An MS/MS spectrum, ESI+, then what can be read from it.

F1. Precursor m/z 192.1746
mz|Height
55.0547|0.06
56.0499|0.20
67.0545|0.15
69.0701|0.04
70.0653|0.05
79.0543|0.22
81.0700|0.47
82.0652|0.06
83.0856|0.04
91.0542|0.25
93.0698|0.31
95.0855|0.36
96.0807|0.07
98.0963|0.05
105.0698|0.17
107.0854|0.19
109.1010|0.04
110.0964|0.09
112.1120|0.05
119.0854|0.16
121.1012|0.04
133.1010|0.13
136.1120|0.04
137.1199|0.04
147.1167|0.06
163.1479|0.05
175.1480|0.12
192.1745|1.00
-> Composition C13H22N+; not identified further. Confidence 1.00. RT 220 s.
Fragment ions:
m/z 55.0547 C4H7+
m/z 56.0499 C3H6N+
m/z 67.0545 C5H7+
m/z 69.0701 C5H9+
m/z 70.0653 C4H8N+
m/z 79.0543 C6H7+
m/z 81.0700 C6H9+
m/z 82.0652 C5H8N+
m/z 83.0856 C6H11+
m/z 91.0542 C7H7+
m/z 93.0698 C7H9+ loss of C6H13N
m/z 95.0855 C7H11+ loss of C6H11N
m/z 96.0807 C6H10N+ loss of C7H12
m/z 98.0963 C6H12N+ loss of C7H10
m/z 105.0698 C8H9+ loss of C5H13N
m/z 107.0854 C8H11+ loss of C5H11N
m/z 109.1010 C8H13+ loss of C5H9N
m/z 110.0964 C7H12N+ loss of C6H10
m/z 112.1120 C7H14N+ loss of C6H8
m/z 119.0854 C9H11+ loss of C4H11N
m/z 121.1012 C9H13+ loss of C4H9N
m/z 133.1010 C10H13+ loss of C3H9N
m/z 136.1120 C9H14N+ loss of C4H8
m/z 147.1167 C11H15+ loss of C2H7N
m/z 163.1479 C12H19+ loss of CH3N
m/z 175.1480 C13H19+ loss of NH3
m/z 192.1745 C13H22N+ precursor

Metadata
Source given for the study: environmental samples
Acquired on: Q Exactive
Sample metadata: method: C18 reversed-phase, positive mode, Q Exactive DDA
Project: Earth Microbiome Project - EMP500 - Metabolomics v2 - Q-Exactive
